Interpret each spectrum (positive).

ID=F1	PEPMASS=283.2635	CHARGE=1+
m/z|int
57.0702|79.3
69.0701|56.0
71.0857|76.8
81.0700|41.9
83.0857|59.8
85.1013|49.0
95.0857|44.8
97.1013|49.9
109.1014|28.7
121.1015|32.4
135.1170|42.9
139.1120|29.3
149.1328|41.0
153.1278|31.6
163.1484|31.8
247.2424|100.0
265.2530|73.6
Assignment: Composition C18H35O2+; not identified further. Likely class: Fatty Acyls.
Peak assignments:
  265.2530 C18H33O+ loss of H2O
  247.2424 C18H31+ loss of 2 H2O
  153.1278 C10H17O+
  149.1328 C11H17+
  139.1120 C9H15O+
  135.1170 C10H15+
  121.1015 C9H13+
  109.1014 C8H13+
  97.1013 C7H13+
  95.0857 C7H11+
  85.1013 C6H13+
  83.0857 C6H11+
  81.0700 C6H9+
  71.0857 C5H11+
  69.0701 C5H9+
  57.0702 C4H9+

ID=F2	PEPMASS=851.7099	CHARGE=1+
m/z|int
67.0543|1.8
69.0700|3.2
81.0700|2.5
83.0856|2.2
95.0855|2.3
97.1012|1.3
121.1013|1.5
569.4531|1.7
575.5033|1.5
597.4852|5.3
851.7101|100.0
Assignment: C53H96NaO6+; most likely C53H96O6 as [M+Na]+. No structure assigned. Likely class: Glycerolipids.
Peak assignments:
  851.7101 precursor
  597.4852 C37H66NaO4+
  575.5033 C37H67O4+
  569.4531 C35H62NaO4+
  121.1013 C9H13+
  97.1012 C7H13+
  95.0855 C7H11+
  83.0856 C6H11+
  81.0700 C6H9+
  69.0700 C5H9+
  67.0543 C5H7+

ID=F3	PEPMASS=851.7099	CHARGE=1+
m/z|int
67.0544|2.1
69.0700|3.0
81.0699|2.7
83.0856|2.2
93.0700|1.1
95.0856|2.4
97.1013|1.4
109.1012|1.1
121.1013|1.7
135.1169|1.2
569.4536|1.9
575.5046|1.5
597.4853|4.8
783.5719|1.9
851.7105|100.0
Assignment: C53H96NaO6+; most likely C53H96O6 as [M+Na]+. No structure assigned. Likely class: Glycerolipids.
Peak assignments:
  851.7105 precursor
  597.4853 C37H66NaO4+
  575.5046 C37H67O4+
  569.4536 C35H62NaO4+
  135.1169 C10H15+
  121.1013 C9H13+
  109.1012 C8H13+
  97.1013 C7H13+
  95.0856 C7H11+
  93.0700 C7H9+
  83.0856 C6H11+
  81.0699 C6H9+
  69.0700 C5H9+
  67.0544 C5H7+

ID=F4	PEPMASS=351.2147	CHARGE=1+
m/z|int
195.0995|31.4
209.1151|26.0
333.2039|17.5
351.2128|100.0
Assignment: C18H32NaO5+; most likely C18H32O5 as [M+Na]+. No structure assigned.
Peak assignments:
  351.2128 precursor
  333.2039 C18H30NaO4+ loss of H2O
  209.1151 C10H18NaO3+
  195.0995 C9H16NaO3+

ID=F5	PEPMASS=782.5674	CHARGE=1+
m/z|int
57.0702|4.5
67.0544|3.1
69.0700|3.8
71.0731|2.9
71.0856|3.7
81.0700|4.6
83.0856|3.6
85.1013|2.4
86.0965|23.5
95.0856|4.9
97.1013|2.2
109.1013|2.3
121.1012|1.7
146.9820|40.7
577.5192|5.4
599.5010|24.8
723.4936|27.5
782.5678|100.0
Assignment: Tentative composition C42H82NNaO8P+. Likely class: Glycerophospholipids.
Peak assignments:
  782.5678 precursor
  723.4936 C39H73NaO8P+ loss of C3H9N
  599.5010 C37H68NaO4+
  577.5192 C37H69O4+
  146.9820 C2H5NaO4P+
  121.1012 C9H13+
  109.1013 C8H13+
  97.1013 C7H13+
  95.0856 C7H11+
  86.0965 C5H12N+
  85.1013 C6H13+
  83.0856 C6H11+
  81.0700 C6H9+
  71.0856 C5H11+
  69.0700 C5H9+
  67.0544 C5H7+
  57.0702 C4H9+

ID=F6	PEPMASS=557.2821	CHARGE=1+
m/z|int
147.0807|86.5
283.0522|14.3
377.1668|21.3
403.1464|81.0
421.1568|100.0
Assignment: Formula C34H37FN2O4 ([M+H]+), rings plus double bonds: 17. No structure assigned.
Peak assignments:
  421.1568 C24H22FN2O4+
  403.1464 C24H20FN2O3+
  377.1668 C23H22FN2O2+
  283.0522 C15H8FN2O3+

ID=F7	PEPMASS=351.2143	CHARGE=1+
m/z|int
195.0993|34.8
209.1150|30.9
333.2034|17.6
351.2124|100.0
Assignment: C18H32NaO5+; most likely C18H32O5 as [M+Na]+. No structure assigned.
Peak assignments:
  351.2124 precursor
  333.2034 C18H30NaO4+ loss of H2O
  209.1150 C10H18NaO3+
  195.0993 C9H16NaO3+

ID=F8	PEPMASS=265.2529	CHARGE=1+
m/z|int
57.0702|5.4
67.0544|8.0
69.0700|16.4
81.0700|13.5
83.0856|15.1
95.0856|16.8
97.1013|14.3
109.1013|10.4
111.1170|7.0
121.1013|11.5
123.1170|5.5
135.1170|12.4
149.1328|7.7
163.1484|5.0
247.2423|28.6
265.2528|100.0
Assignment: Composition C18H33O+; not identified further. Likely class: Fatty Acyls.
Peak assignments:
  265.2528 precursor
  247.2423 C18H31+ loss of H2O
  163.1484 C12H19+
  149.1328 C11H17+
  135.1170 C10H15+
  123.1170 C9H15+
  121.1013 C9H13+
  111.1170 C8H15+
  109.1013 C8H13+
  97.1013 C7H13+
  95.0856 C7H11+
  83.0856 C6H11+
  81.0700 C6H9+
  69.0700 C5H9+
  67.0544 C5H7+
  57.0702 C4H9+

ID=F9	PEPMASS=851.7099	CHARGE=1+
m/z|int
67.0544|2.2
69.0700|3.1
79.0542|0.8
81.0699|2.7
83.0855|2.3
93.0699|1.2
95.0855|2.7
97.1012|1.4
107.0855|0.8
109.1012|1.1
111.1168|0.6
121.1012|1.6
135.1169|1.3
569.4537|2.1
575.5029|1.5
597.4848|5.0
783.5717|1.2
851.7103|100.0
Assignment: C53H96NaO6+; most likely C53H96O6 as [M+Na]+. No structure assigned. Likely class: Glycerolipids.
Peak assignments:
  851.7103 precursor
  597.4848 C37H66NaO4+
  575.5029 C37H67O4+
  569.4537 C35H62NaO4+
  135.1169 C10H15+
  121.1012 C9H13+
  111.1168 C8H15+
  109.1012 C8H13+
  107.0855 C8H11+
  97.1012 C7H13+
  95.0855 C7H11+
  93.0699 C7H9+
  83.0855 C6H11+
  81.0699 C6H9+
  79.0542 C6H7+
  69.0700 C5H9+
  67.0544 C5H7+

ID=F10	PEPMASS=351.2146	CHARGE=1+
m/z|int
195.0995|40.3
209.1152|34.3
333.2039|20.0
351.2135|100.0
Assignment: C18H32NaO5+; most likely C18H32O5 as [M+Na]+. No structure assigned.
Peak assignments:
  351.2135 precursor
  333.2039 C18H30NaO4+ loss of H2O
  209.1152 C10H18NaO3+
  195.0995 C9H16NaO3+

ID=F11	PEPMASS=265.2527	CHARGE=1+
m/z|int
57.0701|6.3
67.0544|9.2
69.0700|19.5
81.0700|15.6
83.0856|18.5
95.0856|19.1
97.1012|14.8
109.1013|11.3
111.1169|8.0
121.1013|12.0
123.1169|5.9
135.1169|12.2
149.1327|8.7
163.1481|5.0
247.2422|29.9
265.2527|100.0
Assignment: Composition C18H33O+; not identified further. Likely class: Fatty Acyls.
Peak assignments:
  265.2527 precursor
  247.2422 C18H31+ loss of H2O
  163.1481 C12H19+
  149.1327 C11H17+
  135.1169 C10H15+
  123.1169 C9H15+
  121.1013 C9H13+
  111.1169 C8H15+
  109.1013 C8H13+
  97.1012 C7H13+
  95.0856 C7H11+
  83.0856 C6H11+
  81.0700 C6H9+
  69.0700 C5H9+
  67.0544 C5H7+
  57.0701 C4H9+

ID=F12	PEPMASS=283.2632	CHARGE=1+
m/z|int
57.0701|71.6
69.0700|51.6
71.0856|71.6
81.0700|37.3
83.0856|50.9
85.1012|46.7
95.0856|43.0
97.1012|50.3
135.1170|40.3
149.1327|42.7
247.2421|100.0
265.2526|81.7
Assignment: Composition C18H35O2+; not identified further. Likely class: Fatty Acyls.
Peak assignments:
  265.2526 C18H33O+ loss of H2O
  247.2421 C18H31+ loss of 2 H2O
  149.1327 C11H17+
  135.1170 C10H15+
  97.1012 C7H13+
  95.0856 C7H11+
  85.1012 C6H13+
  83.0856 C6H11+
  81.0700 C6H9+
  71.0856 C5H11+
  69.0700 C5H9+
  57.0701 C4H9+
